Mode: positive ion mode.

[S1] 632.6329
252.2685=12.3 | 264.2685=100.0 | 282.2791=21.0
Head-group and chain ions give ceramide: Cer 18:1;O2/24:0, C42H83NO3, [M+H-H2O]+. Retention time: 65.6 min.
Fragment ions: 252.2685: C17H34N+ | 264.2685: C18H34N+ | 282.2791: C18H36NO+

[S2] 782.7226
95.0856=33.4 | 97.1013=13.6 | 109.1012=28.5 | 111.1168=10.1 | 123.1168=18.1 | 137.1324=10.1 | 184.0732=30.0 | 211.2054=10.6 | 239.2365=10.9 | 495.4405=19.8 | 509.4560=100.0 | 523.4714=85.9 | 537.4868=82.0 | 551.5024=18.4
Lipid: TG 45:0 (C48H92O6, [M+NH4]+). Retention time: 69.8 min.
Fragment ions: 95.0856: C7H11+ | 97.1013: C7H13+ | 109.1012: C8H13+ | 111.1168: C8H15+ | 123.1168: C9H15+ | 137.1324: C10H17+ | 211.2054: C14H27O+ | 239.2365: C16H31O+ | 495.4405: C31H59O4+ | 509.4560: C32H61O4+ | 523.4714: C33H63O4+ | 537.4868: C34H65O4+ | 551.5024: C35H67O4+

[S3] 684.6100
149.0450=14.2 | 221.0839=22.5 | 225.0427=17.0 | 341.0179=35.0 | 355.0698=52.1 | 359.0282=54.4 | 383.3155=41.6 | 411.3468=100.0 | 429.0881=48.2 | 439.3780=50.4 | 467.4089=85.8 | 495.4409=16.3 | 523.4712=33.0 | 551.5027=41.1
The ion is C41H82NO6+. Retention time: 66.2 min.
Fragment ions: 149.0450: C5H9O5+ | 383.3155: C23H43O4+ | 411.3468: C25H47O4+ | 439.3780: C27H51O4+ | 467.4089: C29H55O4+ | 495.4409: C31H59O4+ | 523.4712: C33H63O4+ | 551.5027: C35H67O4+

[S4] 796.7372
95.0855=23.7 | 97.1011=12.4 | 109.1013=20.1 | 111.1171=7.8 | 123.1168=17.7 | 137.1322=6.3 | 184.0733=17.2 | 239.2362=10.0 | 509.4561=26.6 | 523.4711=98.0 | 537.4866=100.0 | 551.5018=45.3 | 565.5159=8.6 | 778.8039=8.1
Level 3: TG 46:0 | C49H94O6 | [M+NH4]+. Retention time: 70.3 min.
Fragment ions: 95.0855: C7H11+ | 97.1011: C7H13+ | 109.1013: C8H13+ | 111.1171: C8H15+ | 123.1168: C9H15+ | 137.1322: C10H17+ | 239.2362: C16H31O+ | 509.4561: C32H61O4+ | 523.4711: C33H63O4+ | 537.4866: C34H65O4+ | 551.5018: C35H67O4+ | 565.5159: C36H69O4+

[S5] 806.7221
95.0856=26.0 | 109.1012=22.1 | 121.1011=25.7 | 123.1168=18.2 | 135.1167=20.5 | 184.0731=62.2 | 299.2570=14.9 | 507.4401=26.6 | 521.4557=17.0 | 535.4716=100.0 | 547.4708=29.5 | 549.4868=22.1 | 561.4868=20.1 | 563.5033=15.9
triacylglycerol; TG 47:2; C50H92O6; [M+NH4]+. Retention time: 69.3 min.
Fragment ions: 95.0856: C7H11+ | 109.1012: C8H13+ | 121.1011: C9H13+ | 123.1168: C9H15+ | 135.1167: C10H15+ | 299.2570: C18H35O3+ | 507.4401: C32H59O4+ | 521.4557: C33H61O4+ | 535.4716: C34H63O4+ | 547.4708: C35H63O4+ | 549.4868: C35H65O4+ | 561.4868: C36H65O4+ | 563.5033: C36H67O4+

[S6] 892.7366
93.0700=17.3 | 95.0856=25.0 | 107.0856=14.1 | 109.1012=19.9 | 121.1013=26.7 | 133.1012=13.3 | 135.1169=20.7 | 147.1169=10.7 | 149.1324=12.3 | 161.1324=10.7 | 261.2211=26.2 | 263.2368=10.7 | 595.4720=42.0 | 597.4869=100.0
triacylglycerol; TG 54:8; C57H94O6; [M+NH4]+. Sum composition; the individual chains are not resolved. Retention time: 67.9 min.
Fragment ions: 93.0700: C7H9+ | 95.0856: C7H11+ | 107.0856: C8H11+ | 109.1012: C8H13+ | 121.1013: C9H13+ | 133.1012: C10H13+ | 135.1169: C10H15+ | 147.1169: C11H15+ | 149.1324: C11H17+ | 161.1324: C12H17+ | 261.2211: C18H29O+ | 263.2368: C18H31O+ | 595.4720: C39H63O4+ | 597.4869: C39H65O4+

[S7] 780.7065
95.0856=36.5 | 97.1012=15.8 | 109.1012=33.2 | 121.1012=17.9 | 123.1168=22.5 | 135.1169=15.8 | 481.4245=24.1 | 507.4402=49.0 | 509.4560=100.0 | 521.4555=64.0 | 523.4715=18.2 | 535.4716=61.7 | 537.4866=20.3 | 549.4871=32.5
[M+NH4]+ of TG 45:1, C48H90O6 (rule-based lipid annotation). Retention time: 69.1 min.
Fragment ions: 95.0856: C7H11+ | 97.1012: C7H13+ | 109.1012: C8H13+ | 121.1012: C9H13+ | 123.1168: C9H15+ | 135.1169: C10H15+ | 481.4245: C30H57O4+ | 507.4402: C32H59O4+ | 509.4560: C32H61O4+ | 521.4555: C33H61O4+ | 523.4715: C33H63O4+ | 535.4716: C34H63O4+ | 537.4866: C34H65O4+ | 549.4871: C35H65O4+

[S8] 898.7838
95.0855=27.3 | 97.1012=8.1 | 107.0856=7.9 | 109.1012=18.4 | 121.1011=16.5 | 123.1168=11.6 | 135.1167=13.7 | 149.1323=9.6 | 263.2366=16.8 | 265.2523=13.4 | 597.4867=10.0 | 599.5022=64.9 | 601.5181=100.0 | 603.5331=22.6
triacylglycerol; TG 54:5; C57H100O6; [M+NH4]+. Retention time: 70.3 min.
Fragment ions: 95.0855: C7H11+ | 97.1012: C7H13+ | 107.0856: C8H11+ | 109.1012: C8H13+ | 121.1011: C9H13+ | 123.1168: C9H15+ | 135.1167: C10H15+ | 149.1323: C11H17+ | 263.2366: C18H31O+ | 265.2523: C18H33O+ | 597.4867: C39H65O4+ | 599.5022: C39H67O4+ | 601.5181: C39H69O4+ | 603.5331: C39H71O4+

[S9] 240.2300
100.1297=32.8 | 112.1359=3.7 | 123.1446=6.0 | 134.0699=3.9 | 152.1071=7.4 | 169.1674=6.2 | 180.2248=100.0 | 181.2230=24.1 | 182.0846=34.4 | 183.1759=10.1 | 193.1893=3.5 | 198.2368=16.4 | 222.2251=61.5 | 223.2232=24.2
No annotation. Retention time: 67.4 min.

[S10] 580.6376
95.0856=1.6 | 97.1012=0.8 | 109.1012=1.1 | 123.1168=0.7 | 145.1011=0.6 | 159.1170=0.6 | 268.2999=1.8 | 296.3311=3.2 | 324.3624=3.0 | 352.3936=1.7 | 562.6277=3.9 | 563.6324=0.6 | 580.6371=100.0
Ion C39H82NO+, likely [M+H]+ of C39H81NO; structure open. Retention time: 70.4 min.
Fragment ions: 95.0856: C7H11+ | 97.1012: C7H13+ | 109.1012: C8H13+ | 123.1168: C9H15+ | 268.2999: C18H38N+ | 296.3311: C20H42N+ | 324.3624: C22H46N+ | 352.3936: C24H50N+ | 562.6277: C39H80N+ | 580.6371: precursor

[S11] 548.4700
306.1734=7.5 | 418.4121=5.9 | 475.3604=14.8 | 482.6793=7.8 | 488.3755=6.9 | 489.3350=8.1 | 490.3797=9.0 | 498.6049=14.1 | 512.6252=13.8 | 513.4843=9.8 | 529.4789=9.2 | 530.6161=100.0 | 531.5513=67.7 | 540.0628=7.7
No confident match or formula. Retention time: 63.8 min.

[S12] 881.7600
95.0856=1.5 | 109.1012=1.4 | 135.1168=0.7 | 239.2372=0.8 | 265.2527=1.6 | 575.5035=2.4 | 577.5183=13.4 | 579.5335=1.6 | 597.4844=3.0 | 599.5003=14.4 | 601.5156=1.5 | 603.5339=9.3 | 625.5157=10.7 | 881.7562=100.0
Ion C55H102NaO6+, likely [M+Na]+ of C55H102O6; structure open. Retention time: 71.5 min.
Fragment ions: 95.0856: C7H11+ | 109.1012: C8H13+ | 135.1168: C10H15+ | 239.2372: C16H31O+ | 265.2527: C18H33O+ | 597.4844: C37H66NaO4+ | 625.5157: C39H70NaO4+ | 881.7562: precursor

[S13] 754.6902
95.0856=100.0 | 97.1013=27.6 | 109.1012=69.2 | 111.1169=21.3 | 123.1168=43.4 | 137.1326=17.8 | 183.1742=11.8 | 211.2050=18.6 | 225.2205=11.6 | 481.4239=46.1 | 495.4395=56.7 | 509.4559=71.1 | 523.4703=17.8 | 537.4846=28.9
[M+NH4]+ of TG 43:0, C46H88O6 (rule-based lipid annotation). Retention time: 69.2 min.
Fragment ions: 95.0856: C7H11+ | 97.1013: C7H13+ | 109.1012: C8H13+ | 111.1169: C8H15+ | 123.1168: C9H15+ | 137.1326: C10H17+ | 183.1742: C12H23O+ | 211.2050: C14H27O+ | 225.2205: C15H29O+ | 481.4239: C30H57O4+ | 495.4395: C31H59O4+ | 509.4559: C32H61O4+ | 523.4703: C33H63O4+ | 537.4846: C34H65O4+

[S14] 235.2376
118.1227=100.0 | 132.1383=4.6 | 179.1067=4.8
The ion is C12H31N2O2+. Retention time: 68.8 min.
Fragment ions: 118.1227: C6H16NO+ | 132.1383: C7H18NO+

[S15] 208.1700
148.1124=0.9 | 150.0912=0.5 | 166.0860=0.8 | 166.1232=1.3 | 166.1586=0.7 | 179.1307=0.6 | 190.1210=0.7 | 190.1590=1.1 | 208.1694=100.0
Formula C13H21NO ([M+H]+), rings plus double bonds: 4. No structure assigned. Retention time: 65.8 min.
Fragment ions: 148.1124: C10H14N+ | 150.0912: C9H12NO+ | 166.1232: C10H16NO+ | 166.1586: C11H20N+ | 179.1307: C11H17NO+• | 190.1590: C13H20N+ | 208.1694: precursor

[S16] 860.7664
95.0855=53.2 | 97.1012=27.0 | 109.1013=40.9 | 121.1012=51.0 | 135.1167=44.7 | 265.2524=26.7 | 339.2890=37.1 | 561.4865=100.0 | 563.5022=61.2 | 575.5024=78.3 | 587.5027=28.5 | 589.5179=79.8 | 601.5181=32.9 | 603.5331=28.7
[M+NH4]+ of TG 51:3, C54H98O6 (rule-based lipid annotation). Retention time: 70.4 min.
Fragment ions: 95.0855: C7H11+ | 97.1012: C7H13+ | 109.1013: C8H13+ | 121.1012: C9H13+ | 135.1167: C10H15+ | 265.2524: C18H33O+ | 339.2890: C21H39O3+ | 561.4865: C36H65O4+ | 563.5022: C36H67O4+ | 575.5024: C37H67O4+ | 587.5027: C38H67O4+ | 589.5179: C38H69O4+ | 601.5181: C39H69O4+ | 603.5331: C39H71O4+

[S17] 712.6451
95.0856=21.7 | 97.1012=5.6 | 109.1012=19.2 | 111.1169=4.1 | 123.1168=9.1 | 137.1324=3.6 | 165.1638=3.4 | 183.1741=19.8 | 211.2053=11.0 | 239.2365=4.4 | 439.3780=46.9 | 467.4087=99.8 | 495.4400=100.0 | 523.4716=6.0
[M+NH4]+ of TG 40:0, C43H82O6 (rule-based lipid annotation). Retention time: 67.3 min.
Fragment ions: 95.0856: C7H11+ | 97.1012: C7H13+ | 109.1012: C8H13+ | 111.1169: C8H15+ | 123.1168: C9H15+ | 183.1741: C12H23O+ | 211.2053: C14H27O+ | 239.2365: C16H31O+ | 439.3780: C27H51O4+ | 467.4087: C29H55O4+ | 495.4400: C31H59O4+ | 523.4716: C33H63O4+

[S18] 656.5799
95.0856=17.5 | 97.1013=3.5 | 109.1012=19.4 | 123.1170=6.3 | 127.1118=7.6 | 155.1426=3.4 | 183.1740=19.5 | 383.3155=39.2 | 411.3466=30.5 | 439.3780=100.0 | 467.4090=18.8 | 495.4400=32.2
triacylglycerol; TG 36:0; C39H74O6; [M+NH4]+. Retention time: 64.4 min.
Fragment ions: 95.0856: C7H11+ | 109.1012: C8H13+ | 123.1170: C9H15+ | 127.1118: C8H15O+ | 183.1740: C12H23O+ | 383.3155: C23H43O4+ | 411.3466: C25H47O4+ | 439.3780: C27H51O4+ | 467.4090: C29H55O4+ | 495.4400: C31H59O4+

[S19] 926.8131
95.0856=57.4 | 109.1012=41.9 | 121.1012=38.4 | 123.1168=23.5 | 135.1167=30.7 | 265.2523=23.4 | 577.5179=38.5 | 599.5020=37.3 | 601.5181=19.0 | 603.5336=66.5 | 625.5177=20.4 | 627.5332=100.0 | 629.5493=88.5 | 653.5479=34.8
triacylglycerol; TG 56:5; C59H104O6; [M+NH4]+. Retention time: 71.0 min.
Fragment ions: 95.0856: C7H11+ | 109.1012: C8H13+ | 121.1012: C9H13+ | 123.1168: C9H15+ | 135.1167: C10H15+ | 265.2523: C18H33O+ | 577.5179: C37H69O4+ | 599.5020: C39H67O4+ | 601.5181: C39H69O4+ | 603.5336: C39H71O4+ | 625.5177: C41H69O4+ | 627.5332: C41H71O4+ | 629.5493: C41H73O4+ | 653.5479: C43H73O4+

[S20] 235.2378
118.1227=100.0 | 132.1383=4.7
The ion is C12H31N2O2+. Retention time: 64.4 min.
Fragment ions: 118.1227: C6H16NO+ | 132.1383: C7H18NO+

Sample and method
Sample origin: Mus musculus; MERS coronavirus
Instrument: LTQ Orbitrap Velos
Preparation in this study: MPLEx chloroform/methanol extraction of lung homogenate; lipid (organic) phase analysed by LC-MS/MS on an LTQ Orbitrap Velos, positive mode, HSS T3 column.
Time: day 7
Strain: C57BL/6J-hDPP4
Method: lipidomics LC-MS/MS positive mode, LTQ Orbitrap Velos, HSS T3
Material: lung
Dose: 5x10^4 pfu
Treatment: icMERS-CoV MA1 infection, 5x10^4 pfu
Study: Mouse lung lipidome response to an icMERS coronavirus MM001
